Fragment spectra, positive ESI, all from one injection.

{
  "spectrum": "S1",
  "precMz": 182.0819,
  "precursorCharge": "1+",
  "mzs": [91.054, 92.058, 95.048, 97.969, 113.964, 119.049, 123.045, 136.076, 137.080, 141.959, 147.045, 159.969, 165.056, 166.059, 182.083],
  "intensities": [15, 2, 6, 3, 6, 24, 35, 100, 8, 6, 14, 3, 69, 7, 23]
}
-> [M+H]+, C9H11NO3, NC(Cc1ccc(O)cc1)C(=O)O, Tyrosine [level 2]. Compound class: Organic acids and derivatives / Carboxylic acids and derivatives. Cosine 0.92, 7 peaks. RT = 31 s.
Peak assignments: 182.083 C9H12NO3+ (precursor); 165.056 C9H9O3+; 147.045 C9H7O2+; 136.076 C8H10NO+; 123.045 C7H7O2+; 119.049 C8H7O+

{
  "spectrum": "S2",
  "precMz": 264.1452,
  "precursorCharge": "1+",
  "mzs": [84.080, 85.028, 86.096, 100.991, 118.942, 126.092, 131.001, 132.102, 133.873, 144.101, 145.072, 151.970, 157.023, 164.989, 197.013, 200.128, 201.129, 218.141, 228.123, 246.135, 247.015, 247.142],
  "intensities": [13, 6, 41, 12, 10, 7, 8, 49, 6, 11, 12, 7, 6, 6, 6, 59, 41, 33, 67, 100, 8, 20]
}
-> Ion formula probably C11H22NO6+. RT = 35 s.
Peak assignments: 246.135 C11H20NO5+; 228.123 C11H18NO4+; 218.141 C10H20NO4+; 200.128 C10H18NO3+; 132.102 C6H14NO2+; 126.092 C7H12NO+; 86.096 C5H12N+; 85.028 C4H5O2+; 84.080 C5H10N+

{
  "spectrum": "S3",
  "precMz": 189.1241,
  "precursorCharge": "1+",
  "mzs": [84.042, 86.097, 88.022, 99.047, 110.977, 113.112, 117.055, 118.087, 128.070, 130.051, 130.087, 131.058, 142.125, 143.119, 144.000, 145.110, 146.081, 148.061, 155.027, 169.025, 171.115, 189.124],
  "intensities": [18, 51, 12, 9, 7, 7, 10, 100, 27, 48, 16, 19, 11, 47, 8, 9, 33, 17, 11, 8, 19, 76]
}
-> C8H17N2O3+; most likely C8H16N2O3 as [M+H]+. No structure assigned. Likely class: Carboxylic acids and derivatives. RT = 31 s.
Possible structures for C8H16N2O3 [M+H]+ (probability): Ala-Val, CC(N)C(=O)NC(C(=O)O)C(C)C 0.10; 2-(3-aminopropanoylamino)-3-methylbutanoic acid, CC(C)C(NC(=O)CCN)C(=O)O 0.08; not listed 0.82
Peak assignments: 189.124 C8H17N2O3+ (precursor); 146.081 C6H12NO3+; 143.119 C7H15N2O+; 130.087 C6H12NO2+; 130.051 C5H8NO3+; 118.087 C5H12NO2+; 117.055 C5H9O3+; 86.097 C5H12N+

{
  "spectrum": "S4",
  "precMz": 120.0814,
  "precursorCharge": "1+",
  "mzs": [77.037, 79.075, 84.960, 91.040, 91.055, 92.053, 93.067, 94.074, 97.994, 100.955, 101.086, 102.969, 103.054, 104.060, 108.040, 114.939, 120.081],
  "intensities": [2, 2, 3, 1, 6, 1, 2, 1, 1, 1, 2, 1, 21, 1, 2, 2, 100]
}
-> Composition C8H10N+; not identified further. RT = 57 s.
Peak assignments: 120.081 C8H10N+ (precursor); 103.054 C8H7+; 91.055 C7H7+

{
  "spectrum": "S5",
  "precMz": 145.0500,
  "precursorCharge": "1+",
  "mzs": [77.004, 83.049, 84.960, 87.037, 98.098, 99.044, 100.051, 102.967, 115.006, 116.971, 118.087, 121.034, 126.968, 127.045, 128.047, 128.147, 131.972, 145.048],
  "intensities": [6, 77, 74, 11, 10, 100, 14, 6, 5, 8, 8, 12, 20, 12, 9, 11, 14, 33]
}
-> Composition C6H9O4+; not identified further. RT = 70 s.
Peak assignments: 99.044 C5H7O2+; 83.049 C5H7O+

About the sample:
Species: Homo sapiens
Mass spectrometer: maXis
This injection: cesarean delivery: No; treatment: antibiotic use: Never; extract: 90% ethanol; material: stool; clinical group: rotavirus vaccine responder
Study: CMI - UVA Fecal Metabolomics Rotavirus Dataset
